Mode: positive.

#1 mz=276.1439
Major: 230.1387 [C11H20NO4+ (loss of CH2O2)] 212.1285 [C11H18NO3+ (loss of CH2O2 + H2O)] | Moderate: 276.1423 [precursor] 258.1325 [C12H20NO5+ (loss of H2O)] 231.1413 164.1085 [C10H14NO+ (loss of C2H8O5)] 161.0677 144.1028 [C7H14NO2+ (loss of C5H8O4)] 143.0570 132.1019 [C6H14NO2+ (loss of C6H8O4)] 128.1069 [C7H14NO+ (loss of C5H8O5)] 112.0390 [C5H6NO2+ (loss of C7H16O4)] 97.0292 [C5H5O2+ (loss of C7H17NO4)] 88.0404 [C3H6NO2+ (loss of C9H16O4)] 87.0318 86.0977 [C5H12N+ (loss of C7H10O6)] | Minor: 210.1123 [C11H16NO3+ (loss of CH6O3)] 194.1133 182.1168 [C10H16NO2+ (loss of C2H6O4)] 170.1178 [C9H16NO2+ (loss of C3H6O4)] 168.1016 [C9H14NO2+ (loss of C3H8O4)] 166.1249 156.0676 [C7H10NO3+ (loss of C5H12O3)] 152.1047 144.0627 140.1066 [C8H14NO+ (loss of C4H8O5)] 138.0544 [C7H8NO2+ (loss of C5H14O4)] 130.0514 127.0414 126.0533 116.1077 [C6H14NO+ (loss of C6H8O5)] 100.0395 [C4H6NO2+ (loss of C8H16O4)] 99.0472 98.0973 [C6H12N+ (loss of C6H10O6)] 85.0294 [C4H5O2+ (loss of C8H17NO4)] 81.0351
Interpretation: Composition C12H22NO6+; not identified further. Class: Carboxylic acids and derivatives. (p = 1.00). Observed at 0.4 min.

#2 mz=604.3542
Major: 587.3275 [C26H51O14+ (loss of NH3)] 155.0703 [C8H11O3+] 133.0863 89.0610 [C4H9O2+] | Moderate: 588.3302 349.1878 305.1581 287.1483 [C14H23O6+] 243.1238 [C12H19O5+] 199.0970 [C10H15O4+] 195.1242 [C8H19O5+] 177.1124 [C8H17O4+] 173.0802 [C8H13O4+] 131.0713 [C6H11O3+] 129.0555 [C6H9O3+] 125.0603 [C7H9O2+] 111.0446 [C6H7O2+] 99.0455 [C5H7O2+] 87.0454 [C4H7O2+] | Minor: 604.3602 [precursor] 589.3372 543.2986 [C24H47O13+ (loss of C2H7NO)] 331.1777 [C16H27O7+] 283.1750 [C12H27O7+] 261.1341 [C12H21O6+] 239.1492 [C10H23O6+] 221.1382 [C10H21O5+] 219.1239 [C10H19O5+] 217.1084 [C10H17O5+] 175.0975 [C8H15O4+] 156.0753 151.0979 [C6H15O4+] 137.0604 [C8H9O2+] 134.0895 113.0606 [C6H9O2+] 83.0489 [C5H7O+]
Interpretation: Ion C26H54NO14+, likely [M+NH4]+ of C26H50O14; structure open. (p = 0.95). Observed at 3.8 min.

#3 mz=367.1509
Major: 229.0984 [C13H13N2O2+ (loss of C4H10O5)] 188.0710 [C11H10NO2+ (loss of C6H13NO5)] 146.0614 [C9H8NO+] 144.0806 [C10H10N+] | Moderate: 332.1150 [C17H18NO6+ (loss of H2O + NH3)] 276.1253 [C15H18NO4+ (loss of C2H5NO3)] 258.1121 [C15H16NO3+ (loss of C2H7NO4)] 218.0651 [C8H12NO6+ (loss of C9H11NO)] 189.0716 183.0917 [C12H11N2+ (loss of C5H12O7)] 170.0581 168.0807 [C12H10N+ (loss of C5H13NO7)] 156.0820 [C11H10N+] 147.0638 132.0802 [C9H10N+] 130.0667 [C9H8N+] | Minor: 349.1364 303.1326 281.1479 274.1071 230.0952 202.0809 200.0562 198.0952 184.0739 182.0622 [C12H8NO+ (loss of C5H15NO6)] 180.0791 174.0744 172.0730 159.0894 157.0846 150.0542 145.0798 127.0361 118.0645 [C8H8N+] 110.0711
Interpretation: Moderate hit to 1-beta-D-Glucopyranosyl-L-tryptophan, C1(CO)OC(n2cc(CC(N)C(=O)O)c3ccccc32)C(O)C(O)C1O; C17H22N2O7 as [M+H]+. The formula is firmer than the structure. Class: Nucleoside and nucleotide analogues. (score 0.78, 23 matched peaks). Observed at 0.8 min.

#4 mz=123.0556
Major: 123.0559 [precursor] 80.0510 [C5H6N+ (loss of HNCO)] 78.0357 [C5H4N+ (loss of CH3NO)] | Moderate: 96.0445 [C5H6NO+ (loss of HCN)] 81.0538 | Minor: 105.0445 [C6H5N2+ (loss of H2O)] 97.0458 96.0669 79.0425
Interpretation: [M+H]+ of C6H6N2O: Nicotinamide, NC(=O)c1cccnc1. Class: Pyridines and derivatives. (p = 0.91). Observed at 0.4 min.
Candidates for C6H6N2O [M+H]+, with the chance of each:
  Nicotinamide, NC(=O)c1cccnc1 (0.91)
  not listed (0.09)

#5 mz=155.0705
Major: 125.0238 [C6H5O3+ (loss of C2H6)] 105.0452 95.0496 [C6H7O+ (loss of C2H4O2)] 77.0402 [C6H5+ (loss of C2H6O3)] | Moderate: 140.0459 123.0439 [C7H7O2+ (loss of CH4O)] 121.0413 118.0101 111.0434 [C6H7O2+ (loss of C2H4O)] 106.0498 104.0140 97.0297 [C5H5O2+ (loss of C3H6O)] 96.0534 80.0263 65.0399 [C5H5+ (loss of C3H6O3)] | Minor: 109.0062 98.0355 96.0227 94.0397 86.0023
Interpretation: Ion C8H11O3+, likely [M+H]+ of C8H10O3; structure open. Class: Phenols. (p = 0.91). Observed at 3.6 min.
Candidates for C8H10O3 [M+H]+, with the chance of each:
  Syringol, COc1cccc(OC)c1O (0.28)
  3,4-dimethoxycyclohexa-2,5-dien-1-one, COC1=CC(=O)C=CC1OC (0.05)
  2,5-Dimethoxyphenol, COc1ccc(OC)c(O)c1 (0.05)
  not listed (0.62)

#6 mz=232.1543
Major: 85.0291 [C4H5O2+ (loss of C7H17NO2)] | Moderate: 232.1508 144.0997 114.0670 | Minor: 214.0994 173.0794 172.0921 145.0779 129.0789 118.0695 84.0811 [C5H10N+ (loss of C6H12O4)]
Interpretation: Composition C11H22NO4+; not identified further. Class: Fatty Acyls. (p = 1.00). Observed at 0.6 min.

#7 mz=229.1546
Major: 150.1021 85.0290 [C4H5O2+ (loss of C7H16N2O)] | Moderate: 196.1085 144.1022 [C7H14NO2+ (loss of C4H7NO)] 116.0720 [C5H10NO2+ (loss of C6H11NO)] 110.0727 70.0671 [C4H8N+ (loss of C7H13NO3)] | Minor: 229.1537 [precursor] 173.0796 156.0745 146.0742 137.0954 [C9H13O+ (loss of C2H8N2O2)] 136.0868 109.0771 [C6H9N2+ (loss of C5H12O3)] 86.0972 [C5H12N+ (loss of C6H9NO3)]
Interpretation: Composition C11H21N2O3+; not identified further. (p = 0.98). Observed at 0.8 min.

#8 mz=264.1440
Major: 200.1277 [C10H18NO3+ (loss of CH2O2 + H2O)] 85.0299 [C4H5O2+ (loss of C7H17NO4)] | Moderate: 246.1342 [C11H20NO5+ (loss of H2O)] 228.1229 [C11H18NO4+ (loss of 2 H2O)] 182.1181 [C10H16NO2+ (loss of CH6O4)] 137.0439 [C4H9O5+ (loss of C7H13NO)] 131.0556 128.1053 120.0803 [C8H10N+ (loss of C3H12O6)] 86.0977 [C5H12N+ (loss of C6H10O6)] | Minor: 262.1647 229.1256 218.1396 [C10H20NO4+ (loss of CH2O2)] 210.1128 [C11H16NO3+ (loss of 3 H2O)] 201.1342 183.1221 182.0774 177.1401 164.1037 158.0797 154.0468 145.0494 [C6H9O4+ (loss of C5H13NO2)] 144.1017 [C7H14NO2+ (loss of C4H8O4)] 144.0632 144.0487 140.1073 [C8H14NO+ (loss of C3H8O5)] 132.1050 130.0535 122.0686 115.0406 110.0719 108.0439 98.0978 [C6H12N+ (loss of C5H10O6)] 87.0339 86.0346 84.0830 [C5H10N+ (loss of C6H12O6)]
Interpretation: Ion C11H22NO6+, likely [M+H]+ of C11H21NO6; structure open. Class: Carboxylic acids and derivatives. (p = 0.95). Observed at 0.4 min.
Candidates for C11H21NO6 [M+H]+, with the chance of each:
  CC(C)CC(NCC(=O)C(O)C(O)CO)C(=O)O (0.19)
  CC(C)CC(NCC1(O)OCC(O)C1O)C(=O)O (in silico) (0.16)
  not listed (0.65)

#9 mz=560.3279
Major: 543.3009 [C24H47O13+ (loss of NH3)] 155.0704 [C8H11O3+] 133.0861 89.0607 [C4H9O2+] | Moderate: 544.3044 499.2753 [C22H43O12+ (loss of C2H7NO)] 305.1593 [C14H25O7+] 287.1485 [C14H23O6+] 261.1325 [C12H21O6+] 243.1230 [C12H19O5+] 239.1482 [C10H23O6+] 199.0970 [C10H15O4+] 195.1224 [C8H19O5+] 177.1119 [C8H17O4+] 175.0973 [C8H15O4+] 173.0804 [C8H13O4+] 151.0959 [C6H15O4+] 137.0600 [C8H9O2+] 131.0700 [C6H11O3+] 129.0546 [C6H9O3+] 125.0598 [C7H9O2+] 111.0445 [C6H7O2+] 99.0447 [C5H7O2+] 87.0451 [C4H7O2+] | Minor: 560.3278 [precursor] 545.3094 455.2486 [C20H39O11+ (loss of C4H11NO2)] 375.1989 349.1874 331.1723 221.1388 [C10H21O5+] 219.1224 [C10H19O5+] 217.1061 [C10H17O5+] 156.0734 134.0897 69.0358
Interpretation: Ion C24H50NO13+, likely [M+NH4]+ of C24H46O13; structure open. (p = 0.98). Observed at 3.7 min.

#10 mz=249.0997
Major: 118.0874 [C5H12NO2+ (loss of C4H2N3NaO)] 114.0664 [C4H8N3O+ (loss of C5H6NNaO2)] | Moderate: 178.0596 [C6H9N3NaO2+ (loss of C3H5NO)] 135.0038 132.0757 [C4H10N3O2+ (loss of C5H4NNaO)] | Minor: 247.1069 229.1055 186.1127 170.0810 160.0473 159.0286 [C5H4N4NaO+ (loss of C4H10O2)] 141.0928 140.0848 133.0806 119.0912 115.0667 112.0360 86.0716 [C3H8N3+ (loss of C6H6NNaO3)]
Interpretation: Composition C9H14N4NaO3+; not identified further. This ion alone may not settle the call. (p = 0.93). Observed at 0.3 min.

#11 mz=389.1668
Major: 335.1345 [C15H19N4O5+ (loss of 3 H2O)] 305.1243 210.0874 [C9H12N3O3+ (loss of C6H13NO5)] 180.0658 [C9H10NO3+] 156.0768 [C6H10N3O2+] 150.0546 [C8H8NO2+] 138.0546 [C7H8NO2+] 110.0715 [C5H8N3+] | Moderate: 353.1450 [C15H21N4O6+ (loss of 2 H2O)] 271.1195 271.0764 227.1135 216.0871 [C9H14NO5+ (loss of C6H11N3O3)] 198.0780 [C9H12NO4+ (loss of C6H13N3O4)] 174.0760 [C7H12NO4+] 168.0657 [C8H10NO3+] 164.0822 [C8H10N3O+] 152.0809 [C7H10N3O+] 126.0541 108.0444 [C6H6NO+] | Minor: 389.1674 [precursor] 336.1362 317.1257 307.1383 306.1270 289.1299 259.1187 234.0964 [C9H16NO6+ (loss of C6H9N3O2)] 211.0874 [C13H11N2O+ (loss of C2H14N2O7)] 192.0763 [C9H10N3O2+ (loss of C6H15NO6)] 182.0936 [C8H12N3O2+] 181.1074 181.0702 162.0543 157.0793 111.0742
Interpretation: Ion C15H25N4O8+, likely [M+H]+ of C15H24N4O8; structure open. Class: Peptidomimetics. (p = 0.99). Observed at 0.3 min.
Candidates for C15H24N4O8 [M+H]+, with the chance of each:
  O=C(CCNCC(=O)C(O)C(O)C(O)CO)NC(Cc1cnc[nH]1)C(=O)O (in silico) (0.17)
  O=C(CCNCC1(O)OC(CO)C(O)C1O)NC(Cc1cnc[nH]1)C(=O)O (in silico) (0.03)
  not listed (0.80)

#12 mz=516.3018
Major: 499.2755 [C22H43O12+ (loss of NH3)] 155.0711 [C8H11O3+] 133.0862 111.0450 [C6H7O2+] 89.0609 [C4H9O2+] | Moderate: 500.2799 455.2519 [C20H39O11+ (loss of C2H7NO)] 305.1589 287.1478 261.1339 [C12H21O6+] 243.1226 [C12H19O5+] 239.1468 [C17H19O+] 199.0961 [C10H15O4+] 195.1217 [C8H19O5+] 177.1118 [C8H17O4+] 175.0956 [C8H15O4+] 173.0815 [C8H13O4+] 151.0969 [C6H15O4+] 137.0608 [C8H9O2+] 131.0716 [C6H11O3+] 129.0555 [C6H9O3+] 125.0598 [C7H9O2+] 99.0453 [C5H7O2+] 87.0456 [C4H7O2+] | Minor: 411.2225 [C18H35O10+ (loss of C4H11NO2)] 393.2104 349.1869 331.1761 217.1066 [C10H17O5+] 178.1155 156.0768 134.0899 127.0786 112.0482 83.0472 69.0347 [C4H5O+]
Interpretation: Ion C22H46NO12+, likely [M+NH4]+ of C22H42O12; structure open. (p = 0.92). Observed at 3.6 min.
Candidates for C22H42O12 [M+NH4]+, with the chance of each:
  OCCOCCOCCOCCOC1COC2C(OCCOCCOCCOCCO)COC12 (0.35)
  O=C(CCCCC(=O)OCCOCCOCCOCCO)OCCOCCOCCOCCO (0.16)
  not listed (0.49)

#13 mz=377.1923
Major: 216.1225 [C10H18NO4+ (loss of C6H11NO4)] | Moderate: 341.1700 [C16H25N2O6+ (loss of 2 H2O)] 293.1474 234.1344 [C10H20NO5+ (loss of C6H9NO3)] 217.1257 215.1376 [C10H19N2O3+ (loss of C6H10O5)] 198.1143 [C10H16NO3+ (loss of C6H13NO5)] 150.0926 [C9H12NO+] 116.0702 [C5H10NO2+] | Minor: 359.1809 342.1758 323.1616 [C16H23N2O5+ (loss of 3 H2O)] 295.1650 [C15H23N2O4+ (loss of CH6O4)] 294.1532 242.0997 210.0881 199.1117 182.1174 [C10H16NO2+ (loss of C6H13NO6)] 180.1035 154.0834 151.0922 120.0830 [C8H10N+]
Interpretation: Ion C16H29N2O8+, likely [M+H]+ of C16H28N2O8; structure open. Class: Carboxylic acids and derivatives. (p = 0.99). Observed at 0.5 min.
Candidates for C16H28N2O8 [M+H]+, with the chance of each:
  CC(C)C(NCC(=O)C(O)C(O)C(O)CO)C(=O)N1CCCC1C(=O)O (in silico) (0.14)
  not listed (0.86)

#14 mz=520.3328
Major: 133.0860 89.0610 [C4H9O2+ (*CCOCCO)] | Moderate: 503.3050 [C22H47O12+ (loss of NH3)] 221.1387 [C10H21O5+ (*CCOCCOCCOCCOCCO)] 177.1115 [C8H17O4+ (*CCOCCOCCOCCO)] | Minor: 520.3337 [precursor] 504.3100 459.2809 415.2593 239.1531 178.1161 175.0980 [C8H15O4+] 134.0898 131.0709 [C6H11O3+] 129.1004 107.0697 87.0465
Interpretation: [M+NH4]+ of undecaethylene glycol (C22H46O12); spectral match. OCCOCCOCCOCCOCCOCCOCCOCCOCCOCCOCCO. Compound class: Organic oxygen compounds / Organooxygen compounds. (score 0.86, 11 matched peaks). Observed at 3.7 min.

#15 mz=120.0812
Major: 105.0462 103.0541 [C8H7+ (loss of NH3)] 91.0549 [C7H7+ (loss of CH3N)] | Moderate: 120.0813 [precursor] 118.0656 104.0576 102.0478 96.0519 95.0495 77.0407 [C6H5+ (loss of C2H5N)] | Minor: 93.0732
Interpretation: Composition C8H10N+; not identified further. Possibly formed in the source. (p = 1.00). Observed at 0.5 min.

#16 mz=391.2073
Major: 230.1384 [C11H20NO4+ (loss of C6H11NO4)] | Moderate: 373.1929 355.1869 [C17H27N2O6+ (loss of 2 H2O)] 307.1635 231.1420 212.1274 [C11H18NO3+ (loss of C6H13NO5)] 164.1067 [C10H14NO+] 116.0710 [C5H10NO2+] | Minor: 357.1996 356.1901 309.1763 308.1709 [C13H26NO7+ (loss of C4H5NO)] 248.1499 [C11H22NO5+ (loss of C6H9NO3)] 242.1011 216.1266 213.1321 194.1164 170.1179 [C9H16NO2+] 156.0644 [C7H10NO3+] 150.0873 144.0642 142.0488 [C6H8NO3+] 138.0560 128.1089 [C7H14NO+]
Interpretation: Ion C17H31N2O8+, likely [M+H]+ of C17H30N2O8; structure open. Class: Carboxylic acids and derivatives. (p = 0.93). Observed at 1.0 min.
Candidates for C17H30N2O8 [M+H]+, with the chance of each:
  CC(C)CC(NCC(=O)C(O)C(O)C(O)CO)C(=O)N1CCCC1C(=O)O (in silico) (0.17)
  CCC(C)C(NCC(=O)C(O)C(O)C(O)CO)C(=O)N1CCCC1C(=O)O (in silico) (0.03)
  not listed (0.80)

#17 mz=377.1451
Major: 377.1449 [precursor] 243.0876 | Moderate: 244.0902 172.0879 [C10H10N3+] | Minor: 359.1304 216.0751 200.0851 198.0677 [C11H8N3O+ (loss of C6H13NO5)] 149.0129 131.0018 129.1009
Interpretation: C17H20N4O6, seen as [M+H]+. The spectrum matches Riboflavin, Cc1cc2nc3c(=O)[nH]c(=O)nc-3n(CC(O)C(O)C(O)CO)c2cc1C (MSI level 2). Class: Organoheterocyclic compounds > Pteridines and derivatives. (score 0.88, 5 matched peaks). Observed at 3.3 min.

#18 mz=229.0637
Major: 212.0375 [C9H10NO3S+ (loss of NH3)] 158.0271 [C6H8NO2S+ (loss of C3H5NO)] | Moderate: 229.0639 [precursor] 125.0702 [C6H9N2O+ (loss of C3H4O2S)] 108.0447 [C6H6NO+ (loss of C3H7NO2S)] | Minor: 213.0434 186.0576 [C8H12NO2S+ (loss of HNCO)] 184.0431 [C8H10NO2S+ (loss of CH3NO)] 172.0029 159.0301 139.0452 138.0400 80.0524
Interpretation: Ion C9H13N2O3S+, likely [M+H]+ of C9H12N2O3S; structure open. (p = 0.92). Observed at 2.1 min.

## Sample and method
Source given for the study: food metagenome
Acquired on: maXis
This injection: extract: ethanol; method: C18 RP-UHPLC, positive polarity, Bruker maXis Impact
Data set: GFOP - Food - Plate5 meat
